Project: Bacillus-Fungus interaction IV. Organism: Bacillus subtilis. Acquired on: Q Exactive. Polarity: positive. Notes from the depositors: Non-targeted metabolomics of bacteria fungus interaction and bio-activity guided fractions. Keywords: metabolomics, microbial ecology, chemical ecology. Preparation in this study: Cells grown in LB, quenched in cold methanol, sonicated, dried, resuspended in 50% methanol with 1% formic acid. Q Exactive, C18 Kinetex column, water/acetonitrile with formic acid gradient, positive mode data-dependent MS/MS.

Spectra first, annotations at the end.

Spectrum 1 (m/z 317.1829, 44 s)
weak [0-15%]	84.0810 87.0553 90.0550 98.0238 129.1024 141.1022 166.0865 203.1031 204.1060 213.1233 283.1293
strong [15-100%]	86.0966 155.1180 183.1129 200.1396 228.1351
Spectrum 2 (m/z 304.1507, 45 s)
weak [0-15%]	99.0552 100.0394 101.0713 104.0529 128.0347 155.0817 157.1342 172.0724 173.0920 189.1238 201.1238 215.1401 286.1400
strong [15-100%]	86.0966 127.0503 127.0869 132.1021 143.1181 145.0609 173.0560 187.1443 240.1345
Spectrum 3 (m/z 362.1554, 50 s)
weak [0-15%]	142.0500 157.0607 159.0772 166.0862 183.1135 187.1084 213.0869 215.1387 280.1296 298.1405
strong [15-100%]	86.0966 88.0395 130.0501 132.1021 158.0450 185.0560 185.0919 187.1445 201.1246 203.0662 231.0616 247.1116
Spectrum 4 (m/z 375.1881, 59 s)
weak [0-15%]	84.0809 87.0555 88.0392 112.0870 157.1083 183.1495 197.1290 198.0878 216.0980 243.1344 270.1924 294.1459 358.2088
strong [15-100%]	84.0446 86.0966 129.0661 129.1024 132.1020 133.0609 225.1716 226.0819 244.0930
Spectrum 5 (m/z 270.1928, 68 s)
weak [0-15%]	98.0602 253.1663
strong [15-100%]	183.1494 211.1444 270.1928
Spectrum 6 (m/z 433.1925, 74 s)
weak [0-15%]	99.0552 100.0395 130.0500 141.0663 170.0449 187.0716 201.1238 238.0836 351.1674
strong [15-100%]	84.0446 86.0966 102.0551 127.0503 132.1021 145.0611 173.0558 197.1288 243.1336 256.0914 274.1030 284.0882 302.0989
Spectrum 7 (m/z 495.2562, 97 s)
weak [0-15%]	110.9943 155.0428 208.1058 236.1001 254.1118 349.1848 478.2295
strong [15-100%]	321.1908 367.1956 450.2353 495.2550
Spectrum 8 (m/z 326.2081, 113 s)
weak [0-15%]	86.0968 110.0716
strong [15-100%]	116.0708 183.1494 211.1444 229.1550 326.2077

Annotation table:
1 (317.1829): Likely formula C13H24N4O5 ([M+H]+, ion C13H25N4O5+).
Chance of each structure for C13H24N4O5 [M+H]+: Asn-Ile-Ala, CCC(C)C(NC(=O)C(N)CC(N)=O)C(=O)NC(C)C(=O)O, p=0.41; Asn-Leu-Ala, CC(C)CC(NC(=O)C(N)CC(N)=O)C(=O)NC(C)C(=O)O, p=0.07; something else, p=0.52
Fragment ions: 84.0810: C5H10N+; 86.0966: C5H12N+; 87.0553: C3H7N2O+; 90.0550: C3H8NO2+; 98.0238: C4H4NO2+; 129.1024: C6H13N2O+ loss of C7H12N2O4; 141.1022: C7H13N2O+ loss of C6H12N2O4; 155.1180: C8H15N2O+ loss of C5H10N2O4; 166.0865: C9H12NO2+ loss of C4H13N3O3; 183.1129: C9H15N2O2+ loss of C4H10N2O3; 200.1396: C9H18N3O2+ loss of C4H7NO3; 203.1031: C8H15N2O4+ loss of C5H10N2O; 213.1233: C10H17N2O3+ loss of C3H8N2O2; 228.1351: C10H18N3O3+ loss of C3H7NO2
2 (304.1507): Likely formula C12H21N3O6 ([M+H]+, ion C12H22N3O6+).
Fragment ions: 86.0966: C5H12N+; 99.0552: C4H7N2O+; 100.0394: C4H6NO2+; 101.0713: C4H9N2O+; 127.0503: C5H7N2O2+ loss of C7H15NO4; 127.0869: C6H11N2O+ loss of C6H11NO5; 128.0347: C5H6NO3+ loss of C7H16N2O3; 132.1021: C6H14NO2+ loss of C6H8N2O4; 143.1181: C7H15N2O+ loss of C5H7NO5; 145.0609: C5H9N2O3+ loss of C7H13NO3; 155.0817: C7H11N2O2+ loss of C5H11NO4; 157.1342: C8H17N2O+ loss of C4H5NO5; 172.0724: C6H10N3O3+ loss of C6H12O3; 173.0560: C6H9N2O4+ loss of C6H13NO2; 173.0920: C7H13N2O3+ loss of C5H9NO3; 187.1443: C9H19N2O2+ loss of C3H3NO4; 189.1238: C8H17N2O3+ loss of C4H5NO3; 201.1238: C9H17N2O3+ loss of C3H5NO3; 215.1401: C10H19N2O3+ loss of C2H3NO3; 240.1345: C11H18N3O3+ loss of CH2O2 + H2O; 286.1400: C12H20N3O5+ loss of H2O
3 (362.1554): Likely formula C14H23N3O8 ([M+H]+, ion C14H24N3O8+). Class: Polypeptides.
Chance of each structure for C14H23N3O8 [M+H]+: Asp-Asp-Leu, CC(C)CC(NC(=O)C(CC(=O)O)NC(=O)C(N)CC(=O)O)C(=O)O, p=0.14; Asp-Asp-Ile, CCC(C)C(NC(=O)C(CC(=O)O)NC(=O)C(N)CC(=O)O)C(=O)O, p=0.13; something else, p=0.73
Fragment ions: 86.0966: C5H12N+; 88.0395: C3H6NO2+; 130.0501: C5H8NO3+; 132.1021: C6H14NO2+; 142.0500: C6H8NO3+; 157.0607: C6H9N2O3+; 158.0450: C6H8NO4+; 159.0772: C6H11N2O3+; 166.0862: C9H12NO2+ loss of C5H12N2O6; 183.1135: C9H15N2O2+ loss of C5H9NO6; 185.0560: C7H9N2O4+ loss of C7H15NO4; 185.0919: C8H13N2O3+ loss of C6H11NO5; 187.1084: C8H15N2O3+ loss of C6H9NO5; 187.1445: C9H19N2O2+ loss of C5H5NO6; 203.0662: C7H11N2O5+ loss of C7H13NO3; 213.0869: C9H13N2O4+ loss of C5H11NO4; 215.1387: C10H19N2O3+ loss of C4H5NO5; 231.0616: C8H11N2O6+ loss of C6H13NO2; 280.1296: C13H18N3O4+ loss of CH6O4; 298.1405: C13H20N3O5+ loss of CH2O2 + H2O
4 (375.1881): Likely formula C15H26N4O7 ([M+H]+, ion C15H27N4O7+).
Fragment ions: 84.0446: C4H6NO+; 84.0809: C5H10N+; 86.0966: C5H12N+; 87.0555: C3H7N2O+; 88.0392: C3H6NO2+; 112.0870: C5H10N3+; 129.0661: C5H9N2O2+; 129.1024: C6H13N2O+; 132.1020: C6H14NO2+; 133.0609: C4H9N2O3+; 157.1083: C6H13N4O+; 183.1495: C10H19N2O+ loss of C5H8N2O6; 197.1290: C10H17N2O2+ loss of C5H10N2O5; 198.0878: C8H12N3O3+ loss of C7H15NO4; 216.0980: C8H14N3O4+ loss of C7H13NO3; 225.1716: C11H21N4O+ loss of C4H6O6; 226.0819: C9H12N3O4+ loss of C6H15NO3; 243.1344: C11H19N2O4+ loss of C4H8N2O3; 244.0930: C9H14N3O5+ loss of C6H13NO2; 294.1459: C14H20N3O4+ loss of CH7NO3
5 (270.1928): Composition C12H24N5O2+; not identified further. Class: Carboxylic acids and derivatives.
Fragment ions: 98.0602: C5H8NO+ loss of C7H16N4O; 183.1494: C10H19N2O+ loss of C2H5N3O; 211.1444: C11H19N2O2+ loss of CH5N3; 253.1663: C12H21N4O2+ loss of NH3; 270.1928: C12H24N5O2+ precursor
6 (433.1925): Likely formula C17H28N4O9 ([M+H]+, ion C17H29N4O9+). Class: Polypeptides.
Fragment ions: 84.0446: C4H6NO+; 86.0966: C5H12N+; 99.0552: C4H7N2O+; 100.0395: C4H6NO2+; 102.0551: C4H8NO2+; 127.0503: C5H7N2O2+; 130.0500: C5H8NO3+; 132.1021: C6H14NO2+; 141.0663: C6H9N2O2+; 145.0611: C5H9N2O3+; 170.0449: C7H8NO4+; 173.0558: C6H9N2O4+; 187.0716: C7H11N2O4+; 197.1288: C10H17N2O2+; 201.1238: C9H17N2O3+; 238.0836: C12H14O5+•; 243.1336: C11H19N2O4+ loss of C6H10N2O5; 274.1030: C10H16N3O6+ loss of C7H13NO3; 284.0882: C11H14N3O6+ loss of C6H15NO3; 302.0989: C11H16N3O7+ loss of C6H13NO2; 351.1674: C16H23N4O5+ loss of CH6O4
7 (495.2562): Likely formula C20H36N6O7 ([M+Na]+, ion C20H36N6NaO7+). Class: Polypeptides.
Fragment ions: 110.9943: C4HNO3+•; 155.0428: C4H8N2NaO3+; 208.1058: C8H15N3NaO2+; 254.1118: C9H17N3NaO4+; 478.2295: C20H33N5NaO7+ loss of NH3; 495.2550: C20H36N6NaO7+ precursor
8 (326.2081): Likely formula C16H27N3O4 ([M+H]+, ion C16H28N3O4+).
Chance of each structure for C16H27N3O4 [M+H]+: Pro-Ile-Pro, CCC(C)C(NC(=O)C1CCCN1)C(=O)N1CCCC1C(=O)O, p=0.47; Pro-Leu-Pro, CC(C)CC(NC(=O)C1CCCN1)C(=O)N1CCCC1C(=O)O, p=0.14; something else, p=0.39
Fragment ions: 86.0968: C5H12N+; 110.0716: C5H8N3+; 116.0708: C5H10NO2+; 183.1494: C10H19N2O+ loss of C6H9NO3; 211.1444: C11H19N2O2+ loss of C5H9NO2; 229.1550: C11H21N2O3+ loss of C5H7NO; 326.2077: C16H28N3O4+ precursor
